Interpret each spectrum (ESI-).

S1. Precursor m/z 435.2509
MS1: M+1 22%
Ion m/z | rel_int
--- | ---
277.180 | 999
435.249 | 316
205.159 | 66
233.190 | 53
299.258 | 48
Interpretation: Ion C23H35N2O6-, likely [M-H]- of C23H36N2O6; structure open. (p = 0.97). Retention 650 s. CE 35.
Fragment ions: 435.249 C23H35N2O6- (precursor) | 277.180 C17H25O3- loss of C6H10N2O3 | 233.190 C16H25O- | 205.159 C14H21O-
Ranked candidates for C23H36N2O6 [M-H]-: CC(C)(C)c1cc(CCC(=O)OCCNC(=O)C(=O)NCCO)cc(C(C)(C)C)c1O (in silico), p=0.21 | other, p=0.79

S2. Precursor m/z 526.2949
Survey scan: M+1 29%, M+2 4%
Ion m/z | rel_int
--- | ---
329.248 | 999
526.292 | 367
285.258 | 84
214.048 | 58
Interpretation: Fragments are those of a lysophosphatidylethanolamine. Mass fits LPE 22:5, C27H46NO7P, as [M-H]-. Double-bond position and branching are not determined. Retention 653 s. CE 35.
Fragment ions: 526.292 C27H45NO7P- (precursor) | 329.248 C22H33O2- loss of C5H12NO5P | 285.258 C21H33- | 214.048 C5H13NO6P-

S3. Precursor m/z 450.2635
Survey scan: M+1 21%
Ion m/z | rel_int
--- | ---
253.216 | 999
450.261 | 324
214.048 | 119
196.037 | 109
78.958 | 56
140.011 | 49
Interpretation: LPE 16:1, C21H42NO7P, [M-H]-; lysophosphatidylethanolamine by its class-specific fragments. The chain is known only by its carbons and double bonds. Retention 657 s. CE 35.
Fragment ions: 450.261 C21H41NO7P- (precursor) | 253.216 C16H29O2- loss of C5H12NO5P | 214.048 C5H13NO6P- | 196.037 C5H11NO5P- | 140.011 C2H7NO4P- | 78.958 O3P-

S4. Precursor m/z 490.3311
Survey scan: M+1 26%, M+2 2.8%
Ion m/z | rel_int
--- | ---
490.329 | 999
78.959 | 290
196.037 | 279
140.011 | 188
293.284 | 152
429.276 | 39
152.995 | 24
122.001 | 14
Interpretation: Ion formula C25H49NO6P-; adduct and structure open. (p = 0.99). Retention 657 s. CE 35.
Fragment ions: 490.329 C25H49NO6P- (precursor) | 429.276 C23H42O5P- loss of C2H7NO | 293.284 C20H37O- loss of C5H12NO5P | 196.037 C5H11NO5P- | 152.995 C3H6O5P- | 140.011 C2H7NO4P- | 122.001 C2H5NO3P- | 78.959 O3P-

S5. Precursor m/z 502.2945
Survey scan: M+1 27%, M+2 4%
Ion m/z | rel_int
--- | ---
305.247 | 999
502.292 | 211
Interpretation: lysophosphatidylethanolamine; LPE 20:3; C25H46NO7P; [M-H]-. Retention 658 s. CE 35.
Fragment ions: 502.292 C25H45NO7P- (precursor) | 305.247 C20H33O2- loss of C5H12NO5P

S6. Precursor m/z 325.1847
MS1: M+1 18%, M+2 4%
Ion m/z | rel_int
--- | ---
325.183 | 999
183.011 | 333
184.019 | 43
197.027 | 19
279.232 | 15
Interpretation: Ion formula C18H29O3S-; adduct and structure open. Class: Benzene and substituted derivatives. (p = 1.00). Retention 659 s. CE 35.
Fragment ions: 325.183 C18H29O3S- (precursor) | 197.027 C9H9O3S- loss of C9H20 | 184.019 C8H8O3S-• | 183.011 C8H7O3S- loss of C10H22

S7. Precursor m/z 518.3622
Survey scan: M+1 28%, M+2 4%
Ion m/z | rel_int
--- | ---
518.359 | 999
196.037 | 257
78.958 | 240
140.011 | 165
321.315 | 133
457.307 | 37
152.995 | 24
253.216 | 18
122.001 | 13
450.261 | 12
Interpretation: Ion formula C27H53NO6P-; adduct and structure open. (p = 1.00). Retention 661 s. CE 35.
Fragment ions: 518.359 C27H53NO6P- (precursor) | 457.307 C25H46O5P- loss of C2H7NO | 321.315 C22H41O- loss of C5H12NO5P | 253.216 C16H29O2- | 196.037 C5H11NO5P- | 152.995 C3H6O5P- | 140.011 C2H7NO4P- | 122.001 C2H5NO3P- | 78.958 O3P-

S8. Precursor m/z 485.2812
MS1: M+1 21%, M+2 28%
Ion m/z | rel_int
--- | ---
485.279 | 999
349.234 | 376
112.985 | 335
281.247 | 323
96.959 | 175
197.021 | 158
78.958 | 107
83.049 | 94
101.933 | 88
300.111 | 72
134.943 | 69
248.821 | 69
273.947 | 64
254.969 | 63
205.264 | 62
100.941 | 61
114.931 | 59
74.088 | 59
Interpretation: No annotation. Retention 663 s. CE 35.

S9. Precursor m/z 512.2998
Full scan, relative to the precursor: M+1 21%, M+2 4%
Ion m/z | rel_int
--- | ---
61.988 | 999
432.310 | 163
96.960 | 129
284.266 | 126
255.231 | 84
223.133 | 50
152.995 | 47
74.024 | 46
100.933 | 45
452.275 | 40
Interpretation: Ion formula C23H47NO9P-; adduct and structure open. Class: Glycerophospholipids. Another ion of the same compound would help confirm this. (p = 0.98). Retention 663 s. CE 35.
Fragment ions: 452.275 C21H43NO7P- loss of C2H4O2 | 255.231 C16H31O2- | 223.133 C13H19O3- | 152.995 C3H6O5P- | 74.024 C2H4NO2-

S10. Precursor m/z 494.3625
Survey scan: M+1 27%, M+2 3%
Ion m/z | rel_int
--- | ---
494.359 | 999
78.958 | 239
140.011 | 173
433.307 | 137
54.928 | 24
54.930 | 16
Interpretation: Ion C25H53NO6P-, likely [M-H]- of C25H54NO6P; structure open. (p = 0.97). Retention 664 s. CE 35.
Fragment ions: 494.359 C25H53NO6P- (precursor) | 433.307 C23H46O5P- loss of C2H7NO | 140.011 C2H7NO4P- | 78.958 O3P-

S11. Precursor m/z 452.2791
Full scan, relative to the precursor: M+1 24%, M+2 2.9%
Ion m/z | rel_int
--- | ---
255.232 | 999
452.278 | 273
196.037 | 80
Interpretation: lysophosphatidylethanolamine; LPE 16:0; C21H44NO7P; [M-H]-. The spectrum gives chain length, not branching or attachment site. Retention 665 s. CE 35.
Fragment ions: 452.278 C21H43NO7P- (precursor) | 255.232 C16H31O2- loss of C5H12NO5P | 196.037 C5H11NO5P-

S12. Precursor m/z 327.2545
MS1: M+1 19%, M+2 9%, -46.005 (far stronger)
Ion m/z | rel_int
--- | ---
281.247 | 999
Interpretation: Ion formula C19H35O4-; adduct and structure open. (p = 0.99). Retention 666 s. CE 35.
Fragment ions: 281.247 C18H33O2- loss of CH2O2

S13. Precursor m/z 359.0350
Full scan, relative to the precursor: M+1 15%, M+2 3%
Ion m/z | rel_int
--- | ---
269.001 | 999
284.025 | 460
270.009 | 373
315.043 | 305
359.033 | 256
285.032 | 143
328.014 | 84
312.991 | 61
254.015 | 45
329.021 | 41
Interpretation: C16H11N2O6S- fits the precursor and fragments; [M-H]- of C16H12N2O6S. Structure not assigned. Retention 666 s. CE 35.
Fragment ions: 359.033 C16H11N2O6S- (precursor) | 329.021 C15H9N2O5S- loss of CH2O | 315.043 C15H11N2O4S- loss of CO2 | 285.032 C14H9N2O3S- loss of C2H2O3 | 284.025 C14H8N2O3S-•

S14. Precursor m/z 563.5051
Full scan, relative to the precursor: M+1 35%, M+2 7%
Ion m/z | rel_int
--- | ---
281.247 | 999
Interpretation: Ion formula C36H67O4-; adduct and structure open. Another ion of the same compound would help confirm this. (p = 0.96). Retention 668 s. CE 35.
Fragment ions: 281.247 C18H33O2-

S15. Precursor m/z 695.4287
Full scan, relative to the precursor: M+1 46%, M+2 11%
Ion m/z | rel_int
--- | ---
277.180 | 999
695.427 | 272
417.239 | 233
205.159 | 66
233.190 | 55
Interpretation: Ion formula C40H59N2O8-; adduct and structure open. Class: Carboxylic acids and derivatives. (p = 1.00). Retention 671 s. CE 35.
Fragment ions: 695.427 C40H59N2O8- (precursor) | 417.239 C23H33N2O5- | 277.180 C17H25O3- | 233.190 C16H25O- | 205.159 C14H21O-

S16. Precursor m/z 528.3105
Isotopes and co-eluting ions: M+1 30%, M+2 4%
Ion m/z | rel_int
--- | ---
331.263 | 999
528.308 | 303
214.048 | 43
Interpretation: Level 3: LPE 22:4 | C27H48NO7P | [M-H]-. Retention 673 s. CE 35.
Fragment ions: 528.308 C27H47NO7P- (precursor) | 331.263 C22H35O2- loss of C5H12NO5P | 214.048 C5H13NO6P-

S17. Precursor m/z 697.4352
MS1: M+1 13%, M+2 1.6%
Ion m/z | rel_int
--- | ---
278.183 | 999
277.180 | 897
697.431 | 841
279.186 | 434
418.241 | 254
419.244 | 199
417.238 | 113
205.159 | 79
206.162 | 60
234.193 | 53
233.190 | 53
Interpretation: No annotation. Retention 673 s. CE 35.

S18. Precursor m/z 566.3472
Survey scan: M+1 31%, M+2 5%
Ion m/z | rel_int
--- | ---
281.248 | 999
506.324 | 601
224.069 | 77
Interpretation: [M+HCOO]- of LPC 18:1, C26H52NO7P (rule-based lipid annotation). The chain is known only by its carbons and double bonds. Retention 673 s. CE 35.
Fragment ions: 506.324 C25H49NO7P- loss of C2H4O2 | 281.248 C18H33O2- | 224.069 C7H15NO5P-

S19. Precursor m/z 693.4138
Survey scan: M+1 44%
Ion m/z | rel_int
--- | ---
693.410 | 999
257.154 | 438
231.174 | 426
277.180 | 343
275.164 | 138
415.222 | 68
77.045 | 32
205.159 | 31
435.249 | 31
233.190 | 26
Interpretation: Ion C40H57N2O8-, likely [M-H]- of C40H58N2O8; structure open. (p = 0.97). Retention 674 s. CE 35.
Fragment ions: 693.410 C40H57N2O8- (precursor) | 435.249 C23H35N2O6- | 415.222 C23H31N2O5- | 277.180 C17H25O3- | 275.164 C17H23O3- | 257.154 C17H21O2- | 233.190 C16H25O- | 231.174 C16H23O- | 205.159 C14H21O-
Ranked candidates for C40H58N2O8 [M-H]-: CC(C)(C)c1cc(C=CC(=O)OCCNC(=O)C(=O)NCCOC(=O)CCc2cc(C(C)(C)C)c(O)c(C(C)(C)C)c2)cc(C(C)(C)C)c1O (in silico), p=0.22 | other, p=0.78

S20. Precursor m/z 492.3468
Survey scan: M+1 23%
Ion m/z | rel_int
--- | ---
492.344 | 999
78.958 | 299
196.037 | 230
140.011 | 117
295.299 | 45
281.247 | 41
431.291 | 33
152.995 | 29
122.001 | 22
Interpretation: Ion formula C25H51NO6P-; adduct and structure open. (p = 1.00). Retention 675 s. CE 35.
Fragment ions: 492.344 C25H51NO6P- (precursor) | 431.291 C23H44O5P- loss of C2H7NO | 295.299 C20H39O- loss of C5H12NO5P | 281.247 C18H33O2- | 196.037 C5H11NO5P- | 152.995 C3H6O5P- | 140.011 C2H7NO4P- | 122.001 C2H5NO3P- | 78.958 O3P-

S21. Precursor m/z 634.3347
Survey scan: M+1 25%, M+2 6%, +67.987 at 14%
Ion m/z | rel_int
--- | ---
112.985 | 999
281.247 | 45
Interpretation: Ion formula C28H54NNaO11P-; adduct and structure open. Another ion of the same compound would help confirm this. (p = 0.98). Retention 676 s. CE 35.
Fragment ions: 281.247 C18H33O2- | 112.985 C2H2NaO4-

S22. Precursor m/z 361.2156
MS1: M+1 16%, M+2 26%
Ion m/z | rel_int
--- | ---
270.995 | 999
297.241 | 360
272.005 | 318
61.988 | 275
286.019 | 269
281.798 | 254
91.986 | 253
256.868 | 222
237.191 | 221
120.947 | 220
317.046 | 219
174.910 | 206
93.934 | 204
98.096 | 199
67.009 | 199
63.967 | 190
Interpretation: No confident match or formula. Retention 680 s. CE 35.

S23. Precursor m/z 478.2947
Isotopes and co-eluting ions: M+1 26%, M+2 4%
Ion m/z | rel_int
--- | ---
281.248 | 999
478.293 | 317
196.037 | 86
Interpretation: [M-H]- of LPE 18:1, C23H46NO7P (rule-based lipid annotation). Double-bond position and branching are not determined. Retention 681 s. CE 35.
Fragment ions: 478.293 C23H45NO7P- (precursor) | 281.248 C18H33O2- loss of C5H12NO5P | 196.037 C5H11NO5P-

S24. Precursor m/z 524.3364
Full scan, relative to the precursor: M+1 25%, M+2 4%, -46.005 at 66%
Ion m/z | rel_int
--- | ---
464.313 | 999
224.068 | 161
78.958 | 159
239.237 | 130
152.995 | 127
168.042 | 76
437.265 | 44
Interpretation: Ion formula C25H51NO8P-; adduct and structure open. Class: Glycerophospholipids. (p = 0.99). Retention 683 s. CE 35.
Fragment ions: 464.313 C23H47NO6P- loss of C2H4O2 | 437.265 C21H42O7P- loss of C4H9NO | 239.237 C16H31O- | 224.068 C7H15NO5P- | 168.042 C4H11NO4P- | 152.995 C3H6O5P- | 78.958 O3P-

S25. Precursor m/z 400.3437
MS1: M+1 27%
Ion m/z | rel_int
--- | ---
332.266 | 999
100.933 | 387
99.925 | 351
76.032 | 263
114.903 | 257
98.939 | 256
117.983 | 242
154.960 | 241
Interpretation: No confident match or formula. Retention 685 s. CE 35.

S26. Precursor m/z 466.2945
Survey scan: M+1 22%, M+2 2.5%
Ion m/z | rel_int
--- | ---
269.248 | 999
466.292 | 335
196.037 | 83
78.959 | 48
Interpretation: Lipid: LPE 17:0 (C22H46NO7P, [M-H]-). Retention 685 s. CE 35.
Fragment ions: 466.292 C22H45NO7P- (precursor) | 269.248 C17H33O2- loss of C5H12NO5P | 196.037 C5H11NO5P- | 78.959 O3P-

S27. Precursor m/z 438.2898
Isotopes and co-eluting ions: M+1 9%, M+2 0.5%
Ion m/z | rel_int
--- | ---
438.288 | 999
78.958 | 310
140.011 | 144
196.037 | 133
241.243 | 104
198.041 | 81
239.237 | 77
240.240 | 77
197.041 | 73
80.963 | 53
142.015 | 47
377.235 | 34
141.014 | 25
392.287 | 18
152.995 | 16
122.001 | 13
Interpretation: No annotation. Retention 685 s. CE 35.

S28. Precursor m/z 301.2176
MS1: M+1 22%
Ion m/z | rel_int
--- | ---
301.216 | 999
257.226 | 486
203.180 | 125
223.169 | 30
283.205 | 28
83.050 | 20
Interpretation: Tentative: FA 20:5 (C20H30O2, [M-H]-). The chain is known only by its carbons and double bonds. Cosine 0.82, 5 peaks. Retention 686 s. CE 35.
Fragment ions: 301.216 C20H29O2- (precursor) | 283.205 C20H27O- loss of H2O | 257.226 C19H29- loss of CO2 | 203.180 C15H23- loss of C5H6O2 | 83.050 C5H7O-

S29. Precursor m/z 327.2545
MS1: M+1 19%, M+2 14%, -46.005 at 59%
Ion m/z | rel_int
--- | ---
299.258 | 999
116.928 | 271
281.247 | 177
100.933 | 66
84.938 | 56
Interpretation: Ion formula C19H35O4-; adduct and structure open. (p = 1.00). Retention 687 s. CE 35.
Fragment ions: 299.258 C18H35O3- loss of CO | 281.247 C18H33O2- loss of CH2O2

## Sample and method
Source: Homo sapiens
Acquired on: Thermo Fusion Tribrid Orbitrap
Preparation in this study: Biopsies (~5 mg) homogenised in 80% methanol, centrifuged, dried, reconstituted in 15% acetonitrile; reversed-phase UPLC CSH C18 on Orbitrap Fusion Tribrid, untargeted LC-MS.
Sample metadata: treatment: none (non-IBD control); material: colon biopsy; clinical group: non-IBD control; factor: Control; sample source: Biopsy
Study: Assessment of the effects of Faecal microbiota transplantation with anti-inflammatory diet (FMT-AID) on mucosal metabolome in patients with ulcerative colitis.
